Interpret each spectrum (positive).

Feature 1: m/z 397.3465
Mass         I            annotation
57.071       237          C4H9+
59.050       251          C3H7O+
69.071       1000         C5H9+
81.070       203          C6H9+
95.086       182          C7H11+
109.101      422          C8H13+
111.117      722          C8H15+
121.101      218          C9H13+
147.117      281          C11H15+
159.117      200          C12H15+
161.132      389          C12H17+
175.149      150          C13H19+
263.080      154
269.225      216
287.237      275          C20H31O+
342.797      177
379.335      246
397.346      229          C28H45O+ precursor
Result: Ion formula C28H45O+; adduct and structure open. Class: Steroids and steroid derivatives. Confidence 1.00. RT = 1699 s

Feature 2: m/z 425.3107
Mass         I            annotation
57.034       79           C3H5O+
57.071       33
59.050       1000         C3H7O+
66.892       42
69.070       32
71.086       30
89.060       42           C4H9O2+
95.086       32
97.102       29
101.060      132
104.108      53
115.075      33           C6H11O2+
117.091      212          C6H13O2+
184.073      73
266.248      35
285.243      30
365.193      58
379.199      52
Result: Tentative: PPG (7) (C21H44O8, [M+H]+), CC(COC(C)COC(C)COC(C)CO)OCC(C)OCC(C)OCC(C)O, or a close isomer. RT = 1715 s

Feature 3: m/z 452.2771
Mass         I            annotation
57.071       62           C4H9+
59.050       80           C3H7O+
62.061       148          C2H8NO+
67.055       50           C5H7+
69.071       47           C5H9+
83.086       53           C6H11+
89.060       285          C4H9O2+
90.977       57
99.045       46           C5H7O2+
104.107      46
133.086      164          C6H13O3+
155.010      59           C3H8O5P+
218.940      46
239.148      65
280.264      58           C18H34NO+
311.258      1000         C19H35O3+
312.192      46
312.261      106
Result: Fragments are those of a lysophosphatidylethanolamine. Mass fits LPE 16:1, C21H42NO7P, as [M+H]+. RT = 1711 s

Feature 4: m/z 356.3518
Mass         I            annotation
57.071       158          C4H9+
60.045       704          C2H6NO+
67.055       122          C5H7+
69.071       220          C5H9+
71.086       90           C5H11+
81.070       213          C6H9+
83.086       150          C6H11+
86.097       88           C5H12N+
91.058       144
95.086       214          C7H11+
97.101       106          C7H13+
104.107      540          C5H14NO+
109.101      158          C8H13+
184.073      88
296.295      1000         C19H38NO+ (loss of C3H8O)
320.332      113          C22H42N+ (loss of 2 H2O)
337.329      94
338.341      631          C22H44NO+ (loss of H2O)
Result: C22H46NO2+; most likely C22H45NO2 as [M+H]+. No structure assigned. Confidence 0.97. RT = 1713 s

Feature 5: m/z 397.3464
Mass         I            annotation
69.071       473          C5H9+
81.070       631          C6H9+
95.086       785          C7H11+
109.101      943          C8H13+
121.101      590          C9H13+
123.117      466          C9H15+
135.117      443          C10H15+
137.132      439          C10H17+
147.117      405          C11H15+
149.133      438          C11H17+
161.132      432          C12H17+
201.164      706          C15H21+
215.179      930          C16H23+
227.179      733          C17H23+
257.226      652
271.242      449          C20H31+
379.336      1000         C28H43+ (loss of H2O)
397.346      828          C28H45O+ precursor
Result: Ion formula C28H45O+; adduct and structure open. Confidence 1.00. RT = 1721 s

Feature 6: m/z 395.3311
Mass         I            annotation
57.071       375          C4H9+
67.055       349          C5H7+
69.071       1000         C5H9+
81.070       696          C6H9+
93.070       355          C7H9+
95.086       883          C7H11+
107.086      423          C8H11+
109.102      758          C8H13+
111.117      680          C8H15+
121.101      637          C9H13+
135.117      449          C10H15+
159.117      297          C12H15+
161.132      287          C12H17+
173.133      435          C13H17+
177.164      354          C13H21+
215.179      302          C16H23+
271.242      604          C20H31+
289.253      618          C20H33O+
Result: Best ion formula, uncertain: C28H43O+. Confidence 0.73. RT = 1732 s

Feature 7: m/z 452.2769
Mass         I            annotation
57.071       50           C4H9+
59.050       61           C3H7O+
62.061       147          C2H8NO+
67.055       46           C5H7+
69.070       75           C5H9+
81.070       57           C6H9+
83.086       78           C6H11+
89.060       260          C4H9O2+
90.977       45
95.086       69           C7H11+
104.107      110
109.102      45           C8H13+
133.086      193          C6H13O3+
218.940      81
239.149      53
280.262      81
311.258      1000         C19H35O3+
312.263      87
Result: [M+H]+ of LPE 16:1, C21H42NO7P (rule-based lipid annotation). The chain is known only by its carbons and double bonds. RT = 1719 s

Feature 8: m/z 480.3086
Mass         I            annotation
57.071       57           C4H9+
62.061       210          C2H8NO+
69.071       50           C5H9+
81.071       75           C6H9+
83.086       56           C6H11+
89.060       189          C4H9O2+
95.086       119          C7H11+
104.107      401          C5H14NO+
109.101      74           C8H13+
121.101      61           C9H13+
133.086      75           C6H13O3+
155.010      85           C3H8O5P+
184.074      109          C5H15NO4P+
192.942      95
265.253      55           C18H33O+
308.294      95           C20H38NO+
339.289      1000         C21H39O3+
340.292      104
Result: Ion formula C23H47NO7P+; adduct and structure open. Class: Glycerophospholipids. Confidence 1.00. RT = 1730 s

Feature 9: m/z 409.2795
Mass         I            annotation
57.071       57           C4H9+
59.050       144          C3H7O+
67.055       25
71.086       53           C5H11+
83.086       47           C6H11+
89.060       156          C4H9O2+
95.086       32
97.102       49           C7H13+
101.060      1000         C5H9O2+
109.102      52           C8H13+
133.086      88           C6H13O3+
135.117      30
147.117      53           C11H15+
195.123      92           C8H19O5+
213.011      26
340.798      29
381.208      27
397.225      59
Result: C20H41O8+; most likely C20H40O8 as [M+H]+. No structure assigned. Class: Carboxylic acids and derivatives. Confidence 0.93. RT = 1710 s

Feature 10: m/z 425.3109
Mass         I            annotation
57.034       78           C3H5O+
57.071       44
59.050       1000         C3H7O+
67.093       36
69.070       28
71.086       31
81.070       33
89.060       42           C4H9O2+
101.060      119
115.076      34           C6H11O2+
117.091      197          C6H13O2+
184.073      64
266.248      36
281.136      27
285.241      40
317.146      28
365.194      65
379.200      54
Result: C21H44O8, [M+H]+: PPG (7) or an isomer (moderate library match). CC(O)COC(C)COC(C)COC(C)COC(C)COC(C)COC(C)CO. RT = 1703 s

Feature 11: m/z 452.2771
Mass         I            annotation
59.050       72           C3H7O+
62.061       146          C2H8NO+
81.071       46           C6H9+
83.086       47           C6H11+
89.060       242          C4H9O2+
90.977       75
95.086       58           C7H11+
97.102       64           C7H13+
121.101      43           C9H13+
133.086      133          C6H13O3+
155.010      57           C3H8O5P+
184.074      43
218.939      73
239.150      47
280.263      74           C18H34NO+
311.258      1000         C19H35O3+
312.192      56
312.260      96
Result: lysophosphatidylethanolamine; LPE 16:1; C21H42NO7P; [M+H]+. RT = 1700 s

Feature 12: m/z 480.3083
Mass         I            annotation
57.071       66           C4H9+
62.061       209          C2H8NO+
81.071       83           C6H9+
83.086       77           C6H11+
85.029       64           C4H5O2+
89.060       171          C4H9O2+
95.086       106          C7H11+
104.107      437          C5H14NO+
109.101      74           C8H13+
121.101      74           C9H13+
133.086      66           C6H13O3+
155.010      86
184.074      96           C5H15NO4P+
192.942      110
247.243      70           C18H31+
308.295      77           C20H38NO+
339.289      1000         C21H39O3+
340.292      113
Result: Ion formula C23H47NO7P+; adduct and structure open. Confidence 1.00. RT = 1736 s

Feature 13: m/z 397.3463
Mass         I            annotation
69.071       1000         C5H9+
95.086       399          C7H11+
109.101      588          C8H13+
121.101      514          C9H13+
135.117      265          C10H15+
147.117      516          C11H15+
159.117      330          C12H15+
161.132      660          C12H17+
173.132      296          C13H17+
201.164      327          C15H21+
215.179      300          C16H23+
227.179      276          C17H23+
257.225      288
269.226      564          C20H29+
271.242      277          C20H31+
287.237      646
379.336      444          C28H43+ (loss of H2O)
397.346      458          C28H45O+ precursor
Result: Ion formula C28H45O+; adduct and structure open. Confidence 1.00. RT = 1710 s

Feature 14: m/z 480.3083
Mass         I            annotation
62.061       245          C2H8NO+
69.071       65           C5H9+
81.070       79           C6H9+
83.086       56           C6H11+
89.060       183          C4H9O2+
95.086       92           C7H11+
97.102       68           C7H13+
101.060      55           C5H9O2+
104.107      510          C5H14NO+
109.102      63           C8H13+
121.101      91           C9H13+
133.086      104          C6H13O3+
155.010      75           C3H8O5P+
184.073      104          C5H15NO4P+
265.253      60           C18H33O+
308.294      90
339.289      1000         C21H39O3+
340.291      135
Result: Ion formula C23H47NO7P+; adduct and structure open. Confidence 1.00. RT = 1719 s

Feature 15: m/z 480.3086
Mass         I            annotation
57.071       77           C4H9+
62.061       190          C2H8NO+
69.070       52           C5H9+
81.070       80           C6H9+
83.086       61           C6H11+
89.060       229          C4H9O2+
95.086       79           C7H11+
97.102       57           C7H13+
104.107      506          C5H14NO+
109.102      54           C8H13+
121.102      62           C9H13+
133.086      65           C6H13O3+
155.010      71           C3H8O5P+
184.073      108          C5H15NO4P+
247.243      53           C18H31+
308.294      100
339.289      1000         C21H39O3+
340.292      116
Result: Ion formula C23H47NO7P+; adduct and structure open. Confidence 1.00. RT = 1725 s

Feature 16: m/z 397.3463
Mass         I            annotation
69.071       1000         C5H9+
81.070       239          C6H9+
95.086       311          C7H11+
109.101      491          C8H13+
111.117      274          C8H15+
121.101      483          C9H13+
135.117      240          C10H15+
147.117      458          C11H15+
149.132      246          C11H17+
159.117      269          C12H15+
161.132      573          C12H17+
173.133      280          C13H17+
201.164      236          C15H21+
257.226      321          C19H29+
269.226      479          C20H29+
287.236      563
379.336      388          C28H43+ (loss of H2O)
397.346      376          C28H45O+ precursor
Result: Ion formula C28H45O+; adduct and structure open. Confidence 1.00. RT = 1705 s

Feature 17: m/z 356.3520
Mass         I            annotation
57.070       92           C4H9+
60.045       705          C2H6NO+
66.924       108
67.055       111          C5H7+
69.071       146          C5H9+
81.071       185          C6H9+
83.086       133          C6H11+
91.058       143
95.086       209          C7H11+
97.102       147          C7H13+
104.107      104          C5H14NO+
109.101      151          C8H13+
121.101      93           C9H13+
135.117      95           C10H15+
296.221      87
296.295      1000         C19H38NO+ (loss of C3H8O)
320.332      102          C22H42N+ (loss of 2 H2O)
338.341      761
Result: C22H46NO2+; most likely C22H45NO2 as [M+H]+. No structure assigned. Confidence 0.98. RT = 1700 s

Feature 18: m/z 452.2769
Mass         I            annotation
57.071       56           C4H9+
59.050       79           C3H7O+
62.061       154          C2H8NO+
69.070       52           C5H9+
81.070       69           C6H9+
83.086       70           C6H11+
89.060       207          C4H9O2+
95.086       72           C7H11+
97.101       60           C7H13+
104.107      101          C5H14NO+
133.086      118          C6H13O3+
155.010      47           C3H8O5P+
184.073      59           C5H15NO4P+
218.940      104
239.149      56
280.263      77
311.258      1000         C19H35O3+
312.261      137
Result: Ion formula C21H43NO7P+; adduct and structure open. Confidence 1.00. RT = 1727 s

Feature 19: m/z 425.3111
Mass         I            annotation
57.034       79           C3H5O+
57.071       36
59.050       1000         C3H7O+
69.071       37
81.070       32
89.060       49           C4H9O2+
95.086       33
101.060      123
104.107      58
115.076      30           C6H11O2+
117.091      192          C6H13O2+
161.029      163
184.073      80
266.248      28
285.243      40
341.253      41
365.194      66
379.200      29
Result: [M+H]+ of C21H44O8. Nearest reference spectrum PPG (7), CC(O)COC(C)COC(C)COC(C)COC(C)COC(C)COC(C)CO; the fit is partial, so an isomer is as likely. RT = 1726 s

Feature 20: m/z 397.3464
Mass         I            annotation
69.071       713          C5H9+
81.070       624          C6H9+
95.086       713          C7H11+
107.086      359          C8H11+
109.101      1000         C8H13+
111.117      421          C8H15+
121.101      516          C9H13+
123.117      465          C9H15+
135.117      416          C10H15+
137.133      365          C10H17+
161.132      386          C12H17+
201.164      714          C15H21+
215.179      849          C16H23+
227.179      608          C17H23+
245.190      392          C17H25O+
257.226      563          C19H29+
379.336      958          C28H43+ (loss of H2O)
397.346      610          C28H45O+ precursor
Result: Ion formula C28H45O+; adduct and structure open. Class: Steroids and steroid derivatives. Confidence 1.00. RT = 1727 s

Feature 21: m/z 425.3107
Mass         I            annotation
57.034       84           C3H5O+
57.071       45           C4H9+
59.050       1000         C3H7O+
69.070       36
71.086       31
81.071       37
83.086       30
89.060       45           C4H9O2+
97.102       34
101.060      149          C5H9O2+
104.108      48
115.076      33
117.091      210          C6H13O2+
161.030      75
184.073      63
266.249      38
285.243      33
365.194      57
Result: PPG (7), CC(O)COC(C)COC(C)COC(C)COC(C)COC(C)COC(C)CO or a close isomer (C21H44O8, [M+H]+). Confidence 0.91. RT = 1731 s.
Chance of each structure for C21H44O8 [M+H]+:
PPG (7), CC(O)COC(C)COC(C)COC(C)COC(C)COC(C)COC(C)CO: 0.27
CC(O)COCC(C)OCC(C)OCC(C)OCC(C)OCC(C)OCC(C)O: 0.06
other: 0.67

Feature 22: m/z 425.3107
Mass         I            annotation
57.034       83           C3H5O+
59.050       1000         C3H7O+
66.927       65
69.071       36
81.070       40
83.086       40
89.060       54           C4H9O2+
101.060      161
104.107      70
109.102      34
115.076      49           C6H11O2+
117.091      211          C6H13O2+
168.037      30
184.073      88
266.248      33
285.240      48
365.193      79
379.199      33
Result: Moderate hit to PPG (7), CC(O)COC(C)COC(C)COC(C)COC(C)COC(C)COC(C)CO; C21H44O8 as [M+H]+. The formula is firmer than the structure. RT = 1721 s

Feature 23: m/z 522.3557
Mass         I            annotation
86.097       91           C5H12N+
89.060       29
104.107      651          C5H14NO+
184.073      1000         C5H15NO4P+
441.355      63
442.359      103
447.137      75
448.182      28
477.271      30
504.345      58           C26H51NO6P+ (loss of H2O)
Result: LPC 18:1, C26H52NO7P, [M+H]+; lysophosphatidylcholine by its class-specific fragments. RT = 1702 s

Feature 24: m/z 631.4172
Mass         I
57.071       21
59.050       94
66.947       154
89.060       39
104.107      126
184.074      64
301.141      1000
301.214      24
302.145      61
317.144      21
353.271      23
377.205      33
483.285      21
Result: Unknown. RT = 1708 s

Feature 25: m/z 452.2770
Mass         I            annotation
57.071       47           C4H9+
59.050       79           C3H7O+
62.061       137          C2H8NO+
71.086       57           C5H11+
81.070       64           C6H9+
83.086       52           C6H11+
89.060       253          C4H9O2+
90.977       78
95.086       47           C7H11+
97.102       42           C7H13+
133.086      213          C6H13O3+
155.010      47           C3H8O5P+
218.940      55
239.148      62
280.263      48           C18H34NO+
311.258      1000         C19H35O3+
312.193      43
312.261      79
Result: lysophosphatidylethanolamine; LPE 16:1; C21H42NO7P; [M+H]+. RT = 1705 s

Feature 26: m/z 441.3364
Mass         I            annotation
55.055       310          C4H7+
59.050       773          C3H7O+
69.071       410          C5H9+
81.070       362          C6H9+
95.086       327          C7H11+
109.101      351          C8H13+
117.091      210          C6H13O2+
123.117      168          C9H15+
139.015      216
177.127      169          C12H17O+
189.128      304          C13H17O+
202.970      322
235.132      176
313.273      339
339.220      313
405.314      205
423.326      290          C29H43O2+ (loss of H2O)
441.337      1000         C29H45O3+ precursor
Result: Ion formula C29H45O3+; adduct and structure open. Confidence 0.94. RT = 1723 s

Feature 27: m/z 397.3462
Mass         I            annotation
69.071       807          C5H9+
81.070       483          C6H9+
95.086       694          C7H11+
109.101      1000         C8H13+
121.101      551          C9H13+
135.117      396          C10H15+
147.117      468          C11H15+
149.132      377          C11H17+
161.132      460          C12H17+
173.132      409          C13H17+
201.164      596          C15H21+
215.179      769          C16H23+
227.179      716          C17H23+
245.190      383          C17H25O+
257.226      508          C19H29+
269.226      343          C20H29+
379.336      912          C28H43+ (loss of H2O)
397.346      792          C28H45O+ precursor
Result: Ion formula C28H45O+; adduct and structure open. Class: Steroids and steroid derivatives. Confidence 1.00. RT = 1716 s

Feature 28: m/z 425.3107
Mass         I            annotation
57.034       88           C3H5O+
57.071       36
59.050       1000         C3H7O+
69.071       38
71.086       28
83.086       31
89.060       51           C4H9O2+
95.086       33
99.081       28           C6H11O+
101.060      139
104.107      57
109.101      27
117.091      206          C6H13O2+
161.030      37
175.134      26           C9H19O3+
184.073      82
285.244      50
365.193      68
Result: C21H44O8, [M+H]+: PPG (7) or an isomer (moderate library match). CC(O)COC(C)COC(C)COC(C)COC(C)COC(C)COC(C)CO. RT = 1737 s

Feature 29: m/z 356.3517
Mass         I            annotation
57.071       147          C4H9+
60.045       516          C2H6NO+
67.055       155          C5H7+
69.071       262          C5H9+
71.086       104          C5H11+
81.070       255          C6H9+
83.086       201          C6H11+
86.097       140          C5H12N+
91.058       141
95.086       307          C7H11+
97.102       171          C7H13+
104.107      744          C5H14NO+
109.101      171          C8H13+
121.101      148          C9H13+
123.117      102          C9H15+
184.073      114
296.295      1000         C19H38NO+ (loss of C3H8O)
338.341      568
Result: C22H46NO2+; most likely C22H45NO2 as [M+H]+. No structure assigned. Confidence 0.96. RT = 1734 s

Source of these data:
Organism: Bathymodiolus azoricus
Acquired on: Q Exactive
Preparation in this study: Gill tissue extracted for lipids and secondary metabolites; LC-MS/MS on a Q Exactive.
Sample: material: gill tissue
Dataset: Bathymodiolus comp
